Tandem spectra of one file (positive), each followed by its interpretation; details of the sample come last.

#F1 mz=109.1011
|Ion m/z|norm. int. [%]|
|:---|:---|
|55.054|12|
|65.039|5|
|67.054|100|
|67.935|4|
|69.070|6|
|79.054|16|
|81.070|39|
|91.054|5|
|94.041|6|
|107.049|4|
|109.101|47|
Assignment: Composition C8H13+; not identified further. tR 3.8 min.
Annotated peaks: 55.054 C4H7+; 65.039 C5H5+; 67.054 C5H7+; 69.070 C5H9+; 79.054 C6H7+; 81.070 C6H9+; 109.101 C8H13+ (precursor)

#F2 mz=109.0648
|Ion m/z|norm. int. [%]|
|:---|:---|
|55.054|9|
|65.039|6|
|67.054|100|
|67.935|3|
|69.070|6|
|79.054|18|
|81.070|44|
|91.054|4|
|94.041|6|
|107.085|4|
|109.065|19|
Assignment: Composition C7H9O+; not identified further. tR 3.9 min.
Annotated peaks: 55.054 C4H7+; 65.039 C5H5+; 67.054 C5H7+; 79.054 C6H7+; 81.070 C6H9+; 91.054 C7H7+; 109.065 C7H9O+ (precursor)

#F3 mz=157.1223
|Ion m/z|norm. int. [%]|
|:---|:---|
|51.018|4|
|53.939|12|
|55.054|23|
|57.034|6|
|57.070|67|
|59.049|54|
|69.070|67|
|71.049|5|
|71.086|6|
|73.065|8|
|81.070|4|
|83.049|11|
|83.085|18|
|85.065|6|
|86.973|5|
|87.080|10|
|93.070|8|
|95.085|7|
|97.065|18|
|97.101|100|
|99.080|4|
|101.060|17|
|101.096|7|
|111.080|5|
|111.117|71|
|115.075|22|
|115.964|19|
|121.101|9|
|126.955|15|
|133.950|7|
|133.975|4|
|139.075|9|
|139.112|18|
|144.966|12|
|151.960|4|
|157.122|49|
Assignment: Likely formula C9H16O2 ([M+H]+, ion C9H17O2+). tR 3.9 min.
Annotated peaks: 55.054 C4H7+; 57.034 C3H5O+; 57.070 C4H9+; 59.049 C3H7O+; 69.070 C5H9+; 71.049 C4H7O+; 71.086 C5H11+; 73.065 C4H9O+; 81.070 C6H9+; 83.049 C5H7O+; 83.085 C6H11+; 85.065 C5H9O+; 87.080 C5H11O+; 93.070 C7H9+; 95.085 C7H11+; 97.065 C6H9O+; 97.101 C7H13+; 99.080 C6H11O+; 101.060 C5H9O2+; 101.096 C6H13O+; 111.080 C7H11O+; 111.117 C8H15+; 115.075 C6H11O2+; 121.101 C9H13+; 139.112 C9H15O+; 157.122 C9H17O2+ (precursor)

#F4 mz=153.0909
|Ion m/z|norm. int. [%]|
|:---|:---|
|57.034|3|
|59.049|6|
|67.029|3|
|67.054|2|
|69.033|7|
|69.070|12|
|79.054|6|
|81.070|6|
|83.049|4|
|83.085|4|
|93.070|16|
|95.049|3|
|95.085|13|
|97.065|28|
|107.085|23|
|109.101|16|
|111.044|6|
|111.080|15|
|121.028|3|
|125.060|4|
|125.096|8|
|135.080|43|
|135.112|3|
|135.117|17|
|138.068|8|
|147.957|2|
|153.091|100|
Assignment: Likely formula C9H12O2 ([M+H]+, ion C9H13O2+). tR 3.9 min.
Chance of each structure for C9H12O2 [M+H]+: 2-Propenyl 2,4-hexadienoate, C=CCOC(=O)C=CC=CC: 0.07; [(2Z,4Z)-hepta-2,4,6-trienyl] acetate, C=CC=CC=CCOC(C)=O: 0.04; not listed: 0.89
Annotated peaks: 57.034 C3H5O+; 59.049 C3H7O+; 67.054 C5H7+; 69.033 C4H5O+; 69.070 C5H9+; 79.054 C6H7+; 81.070 C6H9+; 83.049 C5H7O+; 83.085 C6H11+; 93.070 C7H9+; 95.049 C6H7O+; 95.085 C7H11+; 97.065 C6H9O+; 107.085 C8H11+; 109.101 C8H13+; 111.044 C6H7O2+; 111.080 C7H11O+; 125.060 C7H9O2+; 125.096 C8H13O+; 135.080 C9H11O+; 138.068 C8H10O2+•; 153.091 C9H13O2+ (precursor)

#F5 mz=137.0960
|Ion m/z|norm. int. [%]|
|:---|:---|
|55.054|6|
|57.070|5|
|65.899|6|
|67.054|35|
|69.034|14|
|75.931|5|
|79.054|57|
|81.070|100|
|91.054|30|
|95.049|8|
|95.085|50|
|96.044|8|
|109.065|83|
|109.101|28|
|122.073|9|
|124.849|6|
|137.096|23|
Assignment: Composition C9H13O+; not identified further. tR 3.9 min.
Annotated peaks: 55.054 C4H7+; 57.070 C4H9+; 67.054 C5H7+; 69.034 C4H5O+; 79.054 C6H7+; 81.070 C6H9+; 91.054 C7H7+; 95.049 C6H7O+; 95.085 C7H11+; 109.065 C7H9O+; 109.101 C8H13+; 137.096 C9H13O+ (precursor)

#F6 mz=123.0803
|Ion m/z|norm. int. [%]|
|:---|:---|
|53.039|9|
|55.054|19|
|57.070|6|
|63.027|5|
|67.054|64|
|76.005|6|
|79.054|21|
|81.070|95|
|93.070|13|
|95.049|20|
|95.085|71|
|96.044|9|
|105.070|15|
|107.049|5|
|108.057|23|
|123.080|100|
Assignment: Composition C8H11O+; not identified further. tR 3.9 min.
Annotated peaks: 53.039 C4H5+; 55.054 C4H7+; 57.070 C4H9+; 67.054 C5H7+; 79.054 C6H7+; 81.070 C6H9+; 93.070 C7H9+; 95.049 C6H7O+; 95.085 C7H11+; 105.070 C8H9+; 107.049 C7H7O+; 108.057 C7H8O+•; 123.080 C8H11O+ (precursor)

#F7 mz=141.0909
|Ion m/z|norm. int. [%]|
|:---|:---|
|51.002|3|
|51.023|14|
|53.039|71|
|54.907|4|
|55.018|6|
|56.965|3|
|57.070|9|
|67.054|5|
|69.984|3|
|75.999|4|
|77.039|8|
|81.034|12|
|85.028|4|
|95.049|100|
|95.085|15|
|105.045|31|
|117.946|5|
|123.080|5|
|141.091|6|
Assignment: Composition C8H13O2+; not identified further. tR 3.9 min.
Annotated peaks: 51.023 C4H3+; 53.039 C4H5+; 55.018 C3H3O+; 57.070 C4H9+; 67.054 C5H7+; 77.039 C6H5+; 81.034 C5H5O+; 85.028 C4H5O2+; 95.049 C6H7O+; 95.085 C7H11+; 123.080 C8H11O+; 141.091 C8H13O2+ (precursor)

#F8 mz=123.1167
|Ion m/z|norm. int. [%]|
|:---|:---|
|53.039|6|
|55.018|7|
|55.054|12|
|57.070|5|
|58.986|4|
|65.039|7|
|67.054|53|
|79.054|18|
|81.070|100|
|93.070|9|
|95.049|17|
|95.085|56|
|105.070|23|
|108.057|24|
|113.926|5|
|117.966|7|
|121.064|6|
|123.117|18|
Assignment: Composition C9H15+; not identified further. tR 3.9 min.
Annotated peaks: 53.039 C4H5+; 55.054 C4H7+; 57.070 C4H9+; 65.039 C5H5+; 67.054 C5H7+; 79.054 C6H7+; 81.070 C6H9+; 93.070 C7H9+; 95.085 C7H11+; 123.117 C9H15+ (precursor)

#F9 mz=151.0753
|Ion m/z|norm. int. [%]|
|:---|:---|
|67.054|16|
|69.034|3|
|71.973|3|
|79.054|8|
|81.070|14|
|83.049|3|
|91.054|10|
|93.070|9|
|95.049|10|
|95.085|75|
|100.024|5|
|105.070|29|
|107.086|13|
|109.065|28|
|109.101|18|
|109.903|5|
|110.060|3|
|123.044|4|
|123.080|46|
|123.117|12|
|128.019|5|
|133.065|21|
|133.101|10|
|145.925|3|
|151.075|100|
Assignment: Composition C9H11O2+; not identified further. tR 3.9 min.
Annotated peaks: 67.054 C5H7+; 79.054 C6H7+; 81.070 C6H9+; 83.049 C5H7O+; 91.054 C7H7+; 93.070 C7H9+; 95.049 C6H7O+; 95.085 C7H11+; 105.070 C8H9+; 107.086 C8H11+; 109.065 C7H9O+; 123.044 C7H7O2+; 123.080 C8H11O+; 133.065 C9H9O+; 151.075 C9H11O2+ (precursor)

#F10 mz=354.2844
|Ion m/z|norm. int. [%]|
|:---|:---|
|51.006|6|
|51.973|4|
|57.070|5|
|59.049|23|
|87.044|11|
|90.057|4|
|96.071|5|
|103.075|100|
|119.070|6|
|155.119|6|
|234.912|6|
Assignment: Likely formula C17H36O6 ([M+NH4]+, ion C17H40NO6+). Likely class: Organooxygen compounds. tR 4.0 min.
Chance of each structure for C17H36O6 [M+NH4]+: CCCCOCCOCCOCOCCOCCOCCCC: 0.38; not listed: 0.62
Annotated peaks: 57.070 C4H9+; 59.049 C3H7O+; 87.044 C4H7O2+; 103.075 C5H11O2+; 119.070 C5H11O3+

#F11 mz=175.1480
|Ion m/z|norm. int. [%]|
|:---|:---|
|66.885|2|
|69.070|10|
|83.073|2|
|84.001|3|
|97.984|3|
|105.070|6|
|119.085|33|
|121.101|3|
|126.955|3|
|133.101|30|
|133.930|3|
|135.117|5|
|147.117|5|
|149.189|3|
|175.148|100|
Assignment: Composition C13H19+; not identified further. tR 4.0 min.
Chance of each structure for C13H20O [M+H-H2O]+: 2,5,5-trimethyl-1,3,6,7-tetrahydronaphthalen-2-ol, CC1(O)CC=C2C(=CCCC2(C)C)C1: 0.12; CC1=CC2=CC(O)CC(C)(C)C2CC1 (in silico): 0.03; not listed: 0.85
Annotated peaks: 69.070 C5H9+; 105.070 C8H9+; 119.085 C9H11+; 121.101 C9H13+; 133.101 C10H13+; 135.117 C10H15+; 147.117 C11H15+; 175.148 C13H19+ (precursor)

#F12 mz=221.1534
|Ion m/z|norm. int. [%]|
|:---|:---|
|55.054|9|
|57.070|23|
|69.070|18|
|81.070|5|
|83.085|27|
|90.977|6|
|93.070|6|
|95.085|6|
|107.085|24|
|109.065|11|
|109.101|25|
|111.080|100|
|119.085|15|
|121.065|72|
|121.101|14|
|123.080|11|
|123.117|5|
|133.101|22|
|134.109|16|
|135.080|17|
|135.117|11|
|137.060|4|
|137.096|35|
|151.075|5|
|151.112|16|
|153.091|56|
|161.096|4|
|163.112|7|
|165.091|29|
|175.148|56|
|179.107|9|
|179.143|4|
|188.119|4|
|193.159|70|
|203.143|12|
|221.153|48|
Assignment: Composition C14H21O2+; not identified further. tR 4.0 min.
Annotated peaks: 55.054 C4H7+; 57.070 C4H9+; 69.070 C5H9+; 81.070 C6H9+; 83.085 C6H11+; 93.070 C7H9+; 95.085 C7H11+; 107.085 C8H11+; 109.065 C7H9O+; 109.101 C8H13+; 111.080 C7H11O+; 119.085 C9H11+; 121.065 C8H9O+; 121.101 C9H13+; 123.080 C8H11O+; 123.117 C9H15+; 133.101 C10H13+; 134.109 C10H14+•; 135.080 C9H11O+; 135.117 C10H15+; 137.096 C9H13O+; 151.075 C9H11O2+; 151.112 C10H15O+; 153.091 C9H13O2+; 161.096 C11H13O+; 163.112 C11H15O+; 165.091 C10H13O2+; 175.148 C13H19+; 179.107 C11H15O2+; 179.143 C12H19O+; 193.159 C13H21O+; 203.143 C14H19O+; 221.153 C14H21O2+ (precursor)

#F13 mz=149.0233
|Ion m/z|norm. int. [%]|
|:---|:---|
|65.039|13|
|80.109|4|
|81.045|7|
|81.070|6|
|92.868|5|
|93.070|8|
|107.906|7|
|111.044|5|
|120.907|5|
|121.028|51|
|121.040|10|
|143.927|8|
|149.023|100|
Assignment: Composition C8H5O3+; not identified further. tR 4.0 min.
Annotated peaks: 65.039 C5H5+; 121.028 C7H5O2+; 149.023 C8H5O3+ (precursor)

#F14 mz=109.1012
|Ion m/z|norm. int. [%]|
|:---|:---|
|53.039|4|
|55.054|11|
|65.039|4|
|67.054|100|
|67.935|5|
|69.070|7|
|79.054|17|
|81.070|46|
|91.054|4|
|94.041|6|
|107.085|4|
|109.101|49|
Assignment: Composition C8H13+; not identified further. Possibly an in-source product of F12. tR 4.0 min.
Annotated peaks: 53.039 C4H5+; 55.054 C4H7+; 67.054 C5H7+; 69.070 C5H9+; 79.054 C6H7+; 81.070 C6H9+; 109.101 C8H13+ (precursor)

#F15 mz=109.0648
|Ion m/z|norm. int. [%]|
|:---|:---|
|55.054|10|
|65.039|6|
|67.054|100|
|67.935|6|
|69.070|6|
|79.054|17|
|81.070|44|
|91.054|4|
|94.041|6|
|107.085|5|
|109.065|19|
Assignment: Composition C7H9O+; not identified further. tR 4.0 min.
Annotated peaks: 55.054 C4H7+; 65.039 C5H5+; 67.054 C5H7+; 79.054 C6H7+; 81.070 C6H9+; 109.065 C7H9O+ (precursor)

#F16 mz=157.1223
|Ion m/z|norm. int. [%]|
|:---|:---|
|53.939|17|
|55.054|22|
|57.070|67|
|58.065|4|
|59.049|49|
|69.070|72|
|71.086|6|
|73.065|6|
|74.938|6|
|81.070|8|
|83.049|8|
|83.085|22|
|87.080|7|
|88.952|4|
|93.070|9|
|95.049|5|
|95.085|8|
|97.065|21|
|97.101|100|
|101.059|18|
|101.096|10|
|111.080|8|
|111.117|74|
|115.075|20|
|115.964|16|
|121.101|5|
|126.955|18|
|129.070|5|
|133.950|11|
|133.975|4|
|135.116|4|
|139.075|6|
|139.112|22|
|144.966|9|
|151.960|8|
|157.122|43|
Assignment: Likely formula C9H16O2 ([M+H]+, ion C9H17O2+). tR 4.0 min.
Annotated peaks: 55.054 C4H7+; 57.070 C4H9+; 59.049 C3H7O+; 69.070 C5H9+; 71.086 C5H11+; 73.065 C4H9O+; 81.070 C6H9+; 83.049 C5H7O+; 83.085 C6H11+; 87.080 C5H11O+; 93.070 C7H9+; 95.049 C6H7O+; 95.085 C7H11+; 97.065 C6H9O+; 97.101 C7H13+; 101.059 C5H9O2+; 101.096 C6H13O+; 111.080 C7H11O+; 111.117 C8H15+; 115.075 C6H11O2+; 121.101 C9H13+; 139.112 C9H15O+; 157.122 C9H17O2+ (precursor)

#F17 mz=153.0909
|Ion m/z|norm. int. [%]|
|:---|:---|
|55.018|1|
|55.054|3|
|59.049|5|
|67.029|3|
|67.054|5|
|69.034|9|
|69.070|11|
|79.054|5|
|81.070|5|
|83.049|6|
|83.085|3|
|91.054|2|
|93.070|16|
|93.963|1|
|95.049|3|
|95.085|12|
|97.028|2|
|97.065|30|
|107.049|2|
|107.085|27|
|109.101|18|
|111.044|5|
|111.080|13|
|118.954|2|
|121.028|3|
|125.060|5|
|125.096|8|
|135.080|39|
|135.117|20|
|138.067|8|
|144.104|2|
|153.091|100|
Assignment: Likely formula C9H12O2 ([M+H]+, ion C9H13O2+). tR 4.1 min.
Chance of each structure for C9H12O2 [M+H]+: 2-Propenyl 2,4-hexadienoate, C=CCOC(=O)C=CC=CC: 0.07; [(2Z,4Z)-hepta-2,4,6-trienyl] acetate, C=CC=CC=CCOC(C)=O: 0.04; not listed: 0.89
Annotated peaks: 55.054 C4H7+; 59.049 C3H7O+; 67.054 C5H7+; 69.034 C4H5O+; 69.070 C5H9+; 79.054 C6H7+; 81.070 C6H9+; 83.049 C5H7O+; 83.085 C6H11+; 91.054 C7H7+; 93.070 C7H9+; 95.049 C6H7O+; 95.085 C7H11+; 97.028 C5H5O2+; 97.065 C6H9O+; 107.049 C7H7O+; 107.085 C8H11+; 109.101 C8H13+; 111.044 C6H7O2+; 111.080 C7H11O+; 125.060 C7H9O2+; 125.096 C8H13O+; 135.080 C9H11O+; 138.067 C8H10O2+•; 153.091 C9H13O2+ (precursor)

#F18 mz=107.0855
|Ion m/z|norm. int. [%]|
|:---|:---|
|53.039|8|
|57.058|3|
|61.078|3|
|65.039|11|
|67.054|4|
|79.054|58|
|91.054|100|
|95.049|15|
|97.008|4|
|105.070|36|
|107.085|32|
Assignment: Composition C8H11+; not identified further. tR 4.1 min.
Annotated peaks: 53.039 C4H5+; 65.039 C5H5+; 79.054 C6H7+; 91.054 C7H7+; 107.085 C8H11+ (precursor)

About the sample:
Source: Bacteroides thetaiotaomicron
Preparation in this study: Bacterial cultures grown anaerobically in minimal medium with alkyne palmitic acid or 13C-labelled precursors; lipids analysed by LC-MS/MS on Q Exactive HF (ddMS2) and TSQ Quantis (PRM), positive mode.
This injection: method: positive mode, data-dependent MS2; strain: VPI-5482; treatment: alkyne palmitic acid; genotype: wild type
Project: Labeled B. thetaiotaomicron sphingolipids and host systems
Tags: Metabolomics, Microbiome
